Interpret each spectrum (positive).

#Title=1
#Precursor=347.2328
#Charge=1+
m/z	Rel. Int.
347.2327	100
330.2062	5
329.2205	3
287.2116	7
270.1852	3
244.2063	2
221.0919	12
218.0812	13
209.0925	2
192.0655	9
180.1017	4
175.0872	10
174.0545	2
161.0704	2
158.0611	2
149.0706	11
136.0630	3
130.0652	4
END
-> Likely formula C20H30N2O3 ([M+H]+, ion C20H31N2O3+). Observed at 301 s.
Peaks: 130.0652 = C9H8N+; 136.0630 = C7H8N2O+•; 149.0706 = C8H9N2O+ (C12H22O2 lost); 158.0611 = C10H8NO+ (C10H23NO2 lost); 161.0704 = C9H9N2O+ (C11H22O2 lost); 174.0545 = C10H8NO2+ (C10H23NO lost); 175.0872 = C10H11N2O+ (C10H20O2 lost); 180.1017 = C10H14NO2+ (C10H17NO lost); 192.0655 = C10H10NO3+ (C10H21N lost); 209.0925 = C10H13N2O3+ (C10H18 lost); 218.0812 = C12H12NO3+ (C8H19N lost); 221.0919 = C11H13N2O3+ (C9H18 lost); 244.2063 = C17H26N+ (C3H5NO3 lost); 270.1852 = C18H24NO+ (C2H7NO2 lost); 287.2116 = C18H27N2O+ (C2H4O2 lost); 330.2062 = C20H28NO3+ (NH3 lost); 347.2327 = C20H31N2O3+ (precursor)

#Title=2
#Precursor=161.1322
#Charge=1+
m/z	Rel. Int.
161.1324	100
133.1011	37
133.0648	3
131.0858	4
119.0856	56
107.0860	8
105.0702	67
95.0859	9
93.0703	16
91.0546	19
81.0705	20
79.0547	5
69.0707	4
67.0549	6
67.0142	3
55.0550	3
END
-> Ion formula C12H17+; adduct and structure open. Observed at 300 s.
Peaks: 55.0550 = C4H7+ (C8H10 lost); 67.0549 = C5H7+ (C7H10 lost); 69.0707 = C5H9+ (C7H8 lost); 79.0547 = C6H7+ (C6H10 lost); 81.0705 = C6H9+ (C6H8 lost); 91.0546 = C7H7+ (C5H10 lost); 93.0703 = C7H9+ (C5H8 lost); 95.0859 = C7H11+ (C5H6 lost); 105.0702 = C8H9+ (C4H8 lost); 107.0860 = C8H11+ (C4H6 lost); 119.0856 = C9H11+ (C3H6 lost); 131.0858 = C10H11+ (C2H6 lost); 133.1011 = C10H13+ (C2H4 lost); 161.1324 = C12H17+ (precursor)

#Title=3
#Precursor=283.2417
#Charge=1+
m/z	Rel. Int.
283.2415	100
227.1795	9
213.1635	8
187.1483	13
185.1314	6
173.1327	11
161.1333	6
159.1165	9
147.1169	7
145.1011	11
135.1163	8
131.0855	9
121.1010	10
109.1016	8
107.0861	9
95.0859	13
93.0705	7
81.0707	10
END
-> Ion formula C21H31+; adduct and structure open. Observed at 305 s.
Peaks: 81.0707 = C6H9+; 93.0705 = C7H9+ (C14H22 lost); 95.0859 = C7H11+ (C14H20 lost); 107.0861 = C8H11+ (C13H20 lost); 109.1016 = C8H13+ (C13H18 lost); 121.1010 = C9H13+ (C12H18 lost); 131.0855 = C10H11+ (C11H20 lost); 135.1163 = C10H15+ (C11H16 lost); 145.1011 = C11H13+ (C10H18 lost); 147.1169 = C11H15+ (C10H16 lost); 159.1165 = C12H15+ (C9H16 lost); 161.1333 = C12H17+ (C9H14 lost); 173.1327 = C13H17+ (C8H14 lost); 187.1483 = C14H19+ (C7H12 lost); 213.1635 = C16H21+ (C5H10 lost); 227.1795 = C17H23+ (C4H8 lost); 283.2415 = C21H31+ (precursor)
Chance of each structure for C21H34O2 [M+H-2H2O]+: C=CC1CCC2C3C(O)CC4CC(O)CCC4(C)C3CCC12C: 11%; C=CC1CCC2C3CCC4CC(O)CCC4(C)C3CC(O)C12C: 6%; something else: 83%

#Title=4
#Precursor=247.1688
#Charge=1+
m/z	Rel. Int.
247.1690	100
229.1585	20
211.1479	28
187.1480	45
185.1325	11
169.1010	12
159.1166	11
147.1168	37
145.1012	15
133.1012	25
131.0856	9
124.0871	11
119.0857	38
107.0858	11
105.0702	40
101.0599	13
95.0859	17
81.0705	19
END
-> Ion formula C16H23O2+; adduct and structure open. Observed at 306 s.
Peaks: 81.0705 = C6H9+ (C10H14O2 lost); 95.0859 = C7H11+ (C9H12O2 lost); 101.0599 = C5H9O2+ (C11H14 lost); 105.0702 = C8H9+ (C8H14O2 lost); 107.0858 = C8H11+ (C8H12O2 lost); 119.0857 = C9H11+ (C7H12O2 lost); 131.0856 = C10H11+ (C6H12O2 lost); 133.1012 = C10H13+ (C6H10O2 lost); 145.1012 = C11H13+ (C5H10O2 lost); 147.1168 = C11H15+ (C5H8O2 lost); 159.1166 = C12H15+ (C4H8O2 lost); 169.1010 = C13H13+ (C3H10O2 lost); 185.1325 = C14H17+ (C2H6O2 lost); 187.1480 = C14H19+ (C2H4O2 lost); 211.1479 = C16H19+ (2 H2O lost); 229.1585 = C16H21O+ (H2O lost); 247.1690 = C16H23O2+ (precursor)

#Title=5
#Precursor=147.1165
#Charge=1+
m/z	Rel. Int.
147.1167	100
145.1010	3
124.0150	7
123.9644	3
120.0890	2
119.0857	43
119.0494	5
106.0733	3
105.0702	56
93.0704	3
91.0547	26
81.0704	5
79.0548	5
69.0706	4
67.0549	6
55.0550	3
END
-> Ion formula C11H15+; adduct and structure open. Observed at 306 s.
Peaks: 55.0550 = C4H7+ (C7H8 lost); 67.0549 = C5H7+ (C6H8 lost); 69.0706 = C5H9+ (C6H6 lost); 79.0548 = C6H7+ (C5H8 lost); 81.0704 = C6H9+ (C5H6 lost); 91.0547 = C7H7+ (C4H8 lost); 93.0704 = C7H9+ (C4H6 lost); 105.0702 = C8H9+ (C3H6 lost); 119.0857 = C9H11+ (C2H4 lost); 147.1167 = C11H15+ (precursor)

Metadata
Organism: Rattus norvegicus
Mass spectrometer: Q Exactive
Study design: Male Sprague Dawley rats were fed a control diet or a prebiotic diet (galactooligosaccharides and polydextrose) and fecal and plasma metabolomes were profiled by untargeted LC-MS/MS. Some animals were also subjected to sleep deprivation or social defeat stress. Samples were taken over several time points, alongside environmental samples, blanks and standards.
Material: feces
Latitude and longitude as deposited: 42.06 N, 87.67 W
Extract: methanol-water methanol-water (1:1)
Method: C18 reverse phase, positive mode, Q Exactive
Time: time point 3
Strain: Sprague Dawley
Treatment: control diet
Sleep: sleep deprivation
Data set: ONR Primary - Stool and Plasma
Keywords: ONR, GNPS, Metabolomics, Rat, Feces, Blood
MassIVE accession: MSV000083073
